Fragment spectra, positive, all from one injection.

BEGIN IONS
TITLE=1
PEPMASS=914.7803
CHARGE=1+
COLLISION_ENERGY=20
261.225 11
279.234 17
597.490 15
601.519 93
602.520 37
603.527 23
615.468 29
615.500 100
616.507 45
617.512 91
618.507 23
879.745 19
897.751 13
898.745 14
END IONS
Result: The ion is C57H104NO7+. Likely class: Glycerolipids. Elutes at 7.5 min.
Peak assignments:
898.745 = C56H100NO7+
897.751 = C57H101O7+
879.745 = C57H99O6+
618.507 = C38H68NO5+
617.512 = C39H69O5+
615.500 = C39H67O5+
615.468 = C38H63O6+
601.519 = C39H69O4+
597.490 = C39H65O4+
279.234 = C18H31O2+

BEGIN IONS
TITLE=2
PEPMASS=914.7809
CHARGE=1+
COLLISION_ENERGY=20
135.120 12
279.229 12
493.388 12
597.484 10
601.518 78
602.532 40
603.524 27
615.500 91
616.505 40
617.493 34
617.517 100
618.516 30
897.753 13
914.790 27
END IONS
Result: The ion is C57H104NO7+. Likely class: Glycerolipids. Elutes at 7.5 min.
Peak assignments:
914.790 = C57H104NO7+ (precursor)
897.753 = C57H101O7+
617.517 = C39H69O5+
615.500 = C39H67O5+
603.524 = C35H71O7+
602.532 = C35H72NO6+
601.518 = C39H69O4+
597.484 = C39H65O4+
279.229 = C18H31O2+

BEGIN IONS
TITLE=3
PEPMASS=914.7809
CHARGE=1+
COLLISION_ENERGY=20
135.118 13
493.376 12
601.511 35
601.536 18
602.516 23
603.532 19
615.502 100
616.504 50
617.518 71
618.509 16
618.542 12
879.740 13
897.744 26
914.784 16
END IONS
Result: The ion is C57H104NO7+. Likely class: Glycerolipids. Elutes at 7.5 min.
Peak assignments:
914.784 = C57H104NO7+ (precursor)
879.740 = C57H99O6+
618.542 = C39H72NO4+
617.518 = C39H69O5+
615.502 = C39H67O5+
603.532 = C39H71O4+
602.516 = C38H68NO4+
601.536 = C36H73O6+
135.118 = C10H15+

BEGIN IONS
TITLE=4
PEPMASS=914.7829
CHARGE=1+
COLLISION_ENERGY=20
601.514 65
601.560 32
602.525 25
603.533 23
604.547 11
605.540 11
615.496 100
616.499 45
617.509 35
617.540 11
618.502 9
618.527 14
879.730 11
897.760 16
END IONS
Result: The ion is C57H104NO7+. Likely class: Glycerolipids. Elutes at 7.6 min.
Peak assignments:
897.760 = C57H101O7+
618.527 = C35H72NO7+
617.540 = C36H73O7+
617.509 = C39H69O5+
615.496 = C39H67O5+
605.540 = C35H73O7+
604.547 = C35H74NO6+
603.533 = C39H71O4+
601.560 = C40H73O3+
601.514 = C39H69O4+

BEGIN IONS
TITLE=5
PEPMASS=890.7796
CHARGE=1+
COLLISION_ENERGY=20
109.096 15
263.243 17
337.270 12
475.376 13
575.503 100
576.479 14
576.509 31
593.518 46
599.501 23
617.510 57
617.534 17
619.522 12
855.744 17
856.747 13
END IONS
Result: The ion is C55H104NO7+. Likely class: Glycerolipids. Elutes at 7.6 min.
Peak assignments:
856.747 = C54H98NO6+
855.744 = C55H99O6+
617.534 = C36H73O7+
617.510 = C39H69O5+
593.518 = C37H69O5+
576.479 = C32H66NO7+
575.503 = C37H67O4+
475.376 = C30H51O4+
337.270 = C21H37O3+

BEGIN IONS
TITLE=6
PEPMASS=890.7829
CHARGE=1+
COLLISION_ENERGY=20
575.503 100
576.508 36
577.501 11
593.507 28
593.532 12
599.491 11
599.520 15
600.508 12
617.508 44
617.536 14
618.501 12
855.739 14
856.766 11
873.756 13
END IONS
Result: The ion is C55H104NO7+. Likely class: Glycerolipids. Elutes at 7.6 min.
Peak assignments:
873.756 = C55H101O7+
855.739 = C55H99O6+
617.536 = C36H73O7+
617.508 = C39H69O5+
599.520 = C36H71O6+
599.491 = C35H67O7+
577.501 = C33H69O7+
575.503 = C37H67O4+

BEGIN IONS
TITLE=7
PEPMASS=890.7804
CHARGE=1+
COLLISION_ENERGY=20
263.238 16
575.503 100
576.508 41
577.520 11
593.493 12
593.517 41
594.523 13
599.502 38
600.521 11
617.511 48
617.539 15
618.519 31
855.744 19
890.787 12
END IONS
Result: [M+NH4]+ of C55H100O7. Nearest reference: TG 52:3;O; the fit is partial. Only the total of carbons and double bonds is known. (triacylglycerol). Elutes at 7.6 min.
Peak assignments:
890.787 = C55H104NO7+ (precursor)
855.744 = C55H99O6+
593.517 = C37H69O5+
575.503 = C37H67O4+
263.238 = C18H31O+

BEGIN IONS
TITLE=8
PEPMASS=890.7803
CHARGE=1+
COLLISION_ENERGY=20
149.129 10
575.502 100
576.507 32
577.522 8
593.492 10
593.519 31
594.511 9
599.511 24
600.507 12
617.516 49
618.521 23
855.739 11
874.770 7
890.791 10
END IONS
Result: The ion is C55H104NO7+. Likely class: Glycerolipids. Elutes at 7.6 min.
Peak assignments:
890.791 = C55H104NO7+ (precursor)
855.739 = C55H99O6+
617.516 = C39H69O5+
594.511 = C36H68NO5+
593.519 = C37H69O5+
577.522 = C37H69O4+
575.502 = C37H67O4+

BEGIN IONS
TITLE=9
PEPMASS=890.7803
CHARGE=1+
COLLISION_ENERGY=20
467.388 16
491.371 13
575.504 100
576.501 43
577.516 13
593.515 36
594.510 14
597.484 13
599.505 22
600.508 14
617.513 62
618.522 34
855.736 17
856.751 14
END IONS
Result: The ion is C55H104NO7+. Likely class: Glycerolipids. Elutes at 7.6 min.
Peak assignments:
855.736 = C55H99O6+
617.513 = C39H69O5+
594.510 = C36H68NO5+
593.515 = C37H69O5+
577.516 = C37H69O4+
576.501 = C36H66NO4+
575.504 = C37H67O4+
491.371 = C30H51O5+
467.388 = C32H51O2+

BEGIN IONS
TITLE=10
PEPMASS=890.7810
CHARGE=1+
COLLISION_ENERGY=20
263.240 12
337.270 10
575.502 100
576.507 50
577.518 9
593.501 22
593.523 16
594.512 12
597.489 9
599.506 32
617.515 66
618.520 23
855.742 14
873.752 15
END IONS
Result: The ion is C55H104NO7+. Likely class: Glycerolipids. Elutes at 7.6 min.
Peak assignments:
873.752 = C55H101O7+
855.742 = C55H99O6+
617.515 = C39H69O5+
594.512 = C36H68NO5+
577.518 = C37H69O4+
575.502 = C37H67O4+

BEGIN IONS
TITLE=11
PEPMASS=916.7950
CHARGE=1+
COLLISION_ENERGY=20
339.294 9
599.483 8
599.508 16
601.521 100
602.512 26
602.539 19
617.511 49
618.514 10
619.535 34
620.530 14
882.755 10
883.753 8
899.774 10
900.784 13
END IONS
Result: The ion is C57H106NO7+. Likely class: Glycerolipids. Elutes at 7.7 min.
Peak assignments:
899.774 = C57H103O7+
882.755 = C56H100NO6+
620.530 = C38H70NO5+
619.535 = C39H71O5+
617.511 = C39H69O5+
602.539 = C35H72NO6+
602.512 = C38H68NO4+
601.521 = C39H69O4+
599.508 = C39H67O4+
599.483 = C35H67O7+

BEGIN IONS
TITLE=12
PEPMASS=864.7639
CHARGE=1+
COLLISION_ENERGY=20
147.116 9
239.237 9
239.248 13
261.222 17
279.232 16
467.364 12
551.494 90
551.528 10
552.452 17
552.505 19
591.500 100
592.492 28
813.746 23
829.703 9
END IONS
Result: The ion is C53H102NO7+. Likely class: Glycerolipids. Elutes at 7.7 min.
Peak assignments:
592.492 = C36H66NO5+
591.500 = C37H67O5+
467.364 = C35H47+
279.232 = C18H31O2+
261.222 = C18H29O+
239.237 = C16H31O+
147.116 = C11H15+

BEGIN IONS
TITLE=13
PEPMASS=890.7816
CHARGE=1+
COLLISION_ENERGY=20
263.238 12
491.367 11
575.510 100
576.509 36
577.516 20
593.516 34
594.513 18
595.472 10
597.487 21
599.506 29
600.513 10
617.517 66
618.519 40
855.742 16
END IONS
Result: The ion is C55H104NO7+. Likely class: Glycerolipids. Elutes at 7.7 min.
Peak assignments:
855.742 = C55H99O6+
617.517 = C39H69O5+
594.513 = C36H68NO5+
593.516 = C37H69O5+
263.238 = C18H31O+

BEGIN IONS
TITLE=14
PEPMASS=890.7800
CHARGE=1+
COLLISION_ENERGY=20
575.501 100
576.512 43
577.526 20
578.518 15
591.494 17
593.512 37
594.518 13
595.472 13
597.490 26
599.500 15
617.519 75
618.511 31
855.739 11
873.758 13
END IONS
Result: The ion is C55H104NO7+. Likely class: Glycerolipids. Elutes at 7.7 min.
Peak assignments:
873.758 = C55H101O7+
855.739 = C55H99O6+
618.511 = C38H68NO5+
617.519 = C39H69O5+
593.512 = C37H69O5+
591.494 = C37H67O5+
578.518 = C36H68NO4+
575.501 = C37H67O4+

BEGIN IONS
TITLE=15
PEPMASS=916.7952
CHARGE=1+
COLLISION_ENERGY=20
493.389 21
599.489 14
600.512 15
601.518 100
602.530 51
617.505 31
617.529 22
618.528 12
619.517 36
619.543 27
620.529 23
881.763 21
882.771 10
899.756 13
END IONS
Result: The ion is C57H106NO7+. Likely class: Glycerolipids. Elutes at 7.7 min.
Peak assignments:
881.763 = C57H101O6+
620.529 = C38H70NO5+
618.528 = C35H72NO7+
601.518 = C39H69O4+
599.489 = C35H67O7+
493.389 = C30H53O5+

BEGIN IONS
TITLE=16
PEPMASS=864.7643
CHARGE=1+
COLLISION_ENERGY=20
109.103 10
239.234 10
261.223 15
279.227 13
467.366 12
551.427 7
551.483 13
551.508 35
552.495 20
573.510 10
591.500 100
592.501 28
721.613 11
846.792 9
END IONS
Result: The ion is C53H102NO7+. Elutes at 7.7 min.
Peak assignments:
591.500 = C37H67O5+
573.510 = C34H69O6+
552.495 = C34H66NO4+
551.508 = C35H67O4+
551.427 = C33H59O6+
467.366 = C35H47+
261.223 = C18H29O+
109.103 = C8H13+

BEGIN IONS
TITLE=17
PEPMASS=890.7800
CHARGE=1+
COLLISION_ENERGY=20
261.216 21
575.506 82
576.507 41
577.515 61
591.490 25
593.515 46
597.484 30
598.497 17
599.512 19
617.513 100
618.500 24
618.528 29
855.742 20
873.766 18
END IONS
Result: The ion is C55H104NO7+. Likely class: Glycerolipids. Elutes at 7.7 min.
Peak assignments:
855.742 = C55H99O6+
618.528 = C35H72NO7+
617.513 = C39H69O5+
593.515 = C37H69O5+
577.515 = C37H69O4+
575.506 = C37H67O4+

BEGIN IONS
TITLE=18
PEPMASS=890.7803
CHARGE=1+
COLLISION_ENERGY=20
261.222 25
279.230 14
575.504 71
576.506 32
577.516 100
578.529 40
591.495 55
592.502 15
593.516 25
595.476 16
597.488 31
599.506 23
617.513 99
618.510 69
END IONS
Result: The ion is C55H104NO7+. Elutes at 7.7 min.
Peak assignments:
618.510 = C38H68NO5+
617.513 = C39H69O5+
593.516 = C37H69O5+
591.495 = C37H67O5+
577.516 = C37H69O4+
575.504 = C37H67O4+
279.230 = C18H31O2+
261.222 = C18H29O+

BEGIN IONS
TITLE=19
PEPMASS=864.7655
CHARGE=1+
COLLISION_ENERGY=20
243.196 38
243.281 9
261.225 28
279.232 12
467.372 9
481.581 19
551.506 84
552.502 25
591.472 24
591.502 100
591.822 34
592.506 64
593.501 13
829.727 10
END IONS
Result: The ion is C53H102NO7+. Likely class: Glycerolipids. Elutes at 7.7 min.
Peak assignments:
829.727 = C53H97O6+
591.502 = C37H67O5+
552.502 = C34H66NO4+
551.506 = C35H67O4+
467.372 = C28H51O5+
279.232 = C18H31O2+
243.196 = C14H27O3+

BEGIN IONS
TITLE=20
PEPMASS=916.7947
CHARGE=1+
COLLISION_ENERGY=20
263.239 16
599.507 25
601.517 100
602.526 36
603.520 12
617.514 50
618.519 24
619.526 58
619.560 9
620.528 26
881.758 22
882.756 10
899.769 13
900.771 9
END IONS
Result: The ion is C57H106NO7+. Likely class: Glycerolipids. Elutes at 7.7 min.
Peak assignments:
900.771 = C56H102NO7+
899.769 = C57H103O7+
882.756 = C56H100NO6+
881.758 = C57H101O6+
619.560 = C40H75O4+
619.526 = C39H71O5+
617.514 = C39H69O5+
601.517 = C39H69O4+
599.507 = C39H67O4+
263.239 = C18H31O+

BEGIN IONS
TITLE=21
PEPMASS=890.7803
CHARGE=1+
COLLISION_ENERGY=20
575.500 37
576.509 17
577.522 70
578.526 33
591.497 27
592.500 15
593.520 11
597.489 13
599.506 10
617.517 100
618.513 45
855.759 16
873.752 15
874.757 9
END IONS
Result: The ion is C55H104NO7+. Likely class: Glycerolipids. Elutes at 7.7 min.
Peak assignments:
874.757 = C54H100NO7+
873.752 = C55H101O7+
618.513 = C38H68NO5+
617.517 = C39H69O5+
593.520 = C37H69O5+
591.497 = C37H67O5+
577.522 = C37H69O4+
575.500 = C37H67O4+

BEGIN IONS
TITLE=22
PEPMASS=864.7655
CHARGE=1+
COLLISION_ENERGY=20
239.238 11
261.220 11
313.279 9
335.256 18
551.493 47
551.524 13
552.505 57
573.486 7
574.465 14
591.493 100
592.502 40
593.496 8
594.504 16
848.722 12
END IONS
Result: The ion is C53H102NO7+. Likely class: Glycerolipids. Elutes at 7.7 min.
Peak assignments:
594.504 = C36H68NO5+
591.493 = C37H67O5+
574.465 = C32H64NO7+
335.256 = C21H35O3+
261.220 = C18H29O+
239.238 = C16H31O+

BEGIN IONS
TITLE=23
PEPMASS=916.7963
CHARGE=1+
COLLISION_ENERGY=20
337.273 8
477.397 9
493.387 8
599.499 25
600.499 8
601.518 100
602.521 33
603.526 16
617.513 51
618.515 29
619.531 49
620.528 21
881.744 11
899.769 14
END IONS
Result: The ion is C57H106NO7+. Likely class: Glycerolipids. Elutes at 7.7 min.
Peak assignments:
899.769 = C57H103O7+
620.528 = C38H70NO5+
619.531 = C39H71O5+
618.515 = C38H68NO5+
617.513 = C39H69O5+
601.518 = C39H69O4+
600.499 = C38H66NO4+
599.499 = C39H67O4+
337.273 = C21H37O3+

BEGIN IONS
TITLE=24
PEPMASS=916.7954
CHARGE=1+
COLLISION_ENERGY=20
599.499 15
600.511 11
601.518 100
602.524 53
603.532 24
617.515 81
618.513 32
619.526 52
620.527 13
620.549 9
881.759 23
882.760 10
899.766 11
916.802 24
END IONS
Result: The ion is C57H106NO7+. Likely class: Glycerolipids. Elutes at 7.7 min.
Peak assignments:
916.802 = C57H106NO7+ (precursor)
899.766 = C57H103O7+
881.759 = C57H101O6+
620.549 = C35H74NO7+
619.526 = C39H71O5+
618.513 = C38H68NO5+
617.515 = C39H69O5+
603.532 = C39H71O4+
601.518 = C39H69O4+
599.499 = C39H67O4+

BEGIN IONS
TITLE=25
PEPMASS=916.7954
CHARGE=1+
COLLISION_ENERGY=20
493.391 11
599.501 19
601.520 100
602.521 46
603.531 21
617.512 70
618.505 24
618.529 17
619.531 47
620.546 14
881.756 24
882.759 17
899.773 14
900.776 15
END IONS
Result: The ion is C57H106NO7+. Likely class: Glycerolipids. Elutes at 7.7 min.
Peak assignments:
899.773 = C57H103O7+
882.759 = C56H100NO6+
881.756 = C57H101O6+
620.546 = C35H74NO7+
619.531 = C39H71O5+
618.529 = C35H72NO7+
618.505 = C38H68NO5+
617.512 = C39H69O5+
603.531 = C39H71O4+
601.520 = C39H69O4+
599.501 = C39H67O4+
493.391 = C30H53O5+

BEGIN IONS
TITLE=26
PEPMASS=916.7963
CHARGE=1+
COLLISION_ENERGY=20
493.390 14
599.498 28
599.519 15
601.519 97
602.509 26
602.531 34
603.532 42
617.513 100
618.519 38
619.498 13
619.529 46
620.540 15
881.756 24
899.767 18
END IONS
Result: The ion is C57H106NO7+. Likely class: Glycerolipids. Elutes at 7.7 min.
Peak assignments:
899.767 = C57H103O7+
881.756 = C57H101O6+
619.529 = C39H71O5+
619.498 = C38H67O6+
617.513 = C39H69O5+
603.532 = C39H71O4+
602.531 = C35H72NO6+
602.509 = C38H68NO4+
601.519 = C39H69O4+
599.519 = C36H71O6+
599.498 = C39H67O4+
493.390 = C30H53O5+

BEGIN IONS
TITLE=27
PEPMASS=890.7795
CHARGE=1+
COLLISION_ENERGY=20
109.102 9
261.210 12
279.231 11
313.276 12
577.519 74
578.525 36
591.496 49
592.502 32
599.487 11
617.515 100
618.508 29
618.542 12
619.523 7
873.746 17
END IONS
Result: The ion is C55H104NO7+. Likely class: Glycerolipids. Elutes at 7.7 min.
Peak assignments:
873.746 = C55H101O7+
618.542 = C39H72NO4+
618.508 = C38H68NO5+
617.515 = C39H69O5+
599.487 = C35H67O7+
591.496 = C37H67O5+
577.519 = C37H69O4+
279.231 = C18H31O2+
109.102 = C8H13+

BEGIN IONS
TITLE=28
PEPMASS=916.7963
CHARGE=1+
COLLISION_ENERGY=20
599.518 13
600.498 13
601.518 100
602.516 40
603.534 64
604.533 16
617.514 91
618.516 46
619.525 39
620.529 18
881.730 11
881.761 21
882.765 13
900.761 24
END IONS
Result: The ion is C57H106NO7+. Likely class: Glycerolipids. Elutes at 7.7 min.
Peak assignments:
900.761 = C56H102NO7+
881.761 = C57H101O6+
619.525 = C39H71O5+
617.514 = C39H69O5+
604.533 = C38H70NO4+
603.534 = C39H71O4+
602.516 = C38H68NO4+
601.518 = C39H69O4+
600.498 = C38H66NO4+

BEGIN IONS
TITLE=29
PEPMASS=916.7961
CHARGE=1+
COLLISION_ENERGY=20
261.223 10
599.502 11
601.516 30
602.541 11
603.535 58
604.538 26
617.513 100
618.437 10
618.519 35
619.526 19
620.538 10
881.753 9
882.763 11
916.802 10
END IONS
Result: Ion formula probably C57H106NO7+. Elutes at 7.8 min.
Peak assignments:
916.802 = C57H106NO7+ (precursor)
882.763 = C56H100NO6+
881.753 = C57H101O6+
619.526 = C39H71O5+
617.513 = C39H69O5+
603.535 = C39H71O4+
602.541 = C35H72NO6+
601.516 = C39H69O4+
599.502 = C39H67O4+
261.223 = C18H29O+

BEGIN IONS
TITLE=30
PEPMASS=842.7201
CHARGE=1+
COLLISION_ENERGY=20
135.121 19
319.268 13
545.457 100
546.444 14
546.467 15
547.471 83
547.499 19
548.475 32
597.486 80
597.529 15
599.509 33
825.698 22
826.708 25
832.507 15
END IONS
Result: triacylglycerol; TG 50:5; C53H92O6; [M+NH4]+. Elutes at 7.8 min.
Peak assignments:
825.698 = C53H93O6+
599.509 = C39H67O4+
597.529 = C40H69O3+
597.486 = C39H65O4+
547.499 = C32H67O6+
547.471 = C35H63O4+
545.457 = C35H61O4+

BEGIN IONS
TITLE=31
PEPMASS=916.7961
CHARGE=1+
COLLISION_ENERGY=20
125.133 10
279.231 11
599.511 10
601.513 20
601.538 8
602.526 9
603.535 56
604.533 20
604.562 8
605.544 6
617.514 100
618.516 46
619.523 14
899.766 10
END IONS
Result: The ion is C57H106NO7+. Likely class: Glycerolipids. Elutes at 7.8 min.
Peak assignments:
899.766 = C57H103O7+
617.514 = C39H69O5+
604.562 = C39H74NO3+
604.533 = C38H70NO4+
603.535 = C39H71O4+
601.538 = C36H73O6+
601.513 = C39H69O4+
279.231 = C18H31O2+
125.133 = C9H17+

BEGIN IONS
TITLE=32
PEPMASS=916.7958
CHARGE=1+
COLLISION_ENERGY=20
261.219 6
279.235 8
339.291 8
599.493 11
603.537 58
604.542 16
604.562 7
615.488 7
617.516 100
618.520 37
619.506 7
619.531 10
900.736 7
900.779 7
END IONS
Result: Ion formula probably C57H106NO7+. Elutes at 7.8 min.
Peak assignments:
619.531 = C39H71O5+
617.516 = C39H69O5+
604.562 = C39H74NO3+
603.537 = C39H71O4+
599.493 = C35H67O7+
339.291 = C21H39O3+
279.235 = C18H31O2+
261.219 = C18H29O+

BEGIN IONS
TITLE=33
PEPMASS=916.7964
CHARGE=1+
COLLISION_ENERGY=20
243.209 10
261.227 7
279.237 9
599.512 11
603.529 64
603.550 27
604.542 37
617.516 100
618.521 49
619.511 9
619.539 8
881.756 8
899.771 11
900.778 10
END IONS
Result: Ion formula probably C57H106NO7+. Elutes at 7.8 min.
Peak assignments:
899.771 = C57H103O7+
881.756 = C57H101O6+
617.516 = C39H69O5+
603.550 = C36H75O6+
603.529 = C39H71O4+
243.209 = C18H27+

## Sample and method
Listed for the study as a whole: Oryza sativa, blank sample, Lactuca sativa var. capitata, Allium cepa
Acquired on: Waters Xevo G2 Q-Tof
This injection: organism: Fagopyrum esculentum; tissue: seed
Project: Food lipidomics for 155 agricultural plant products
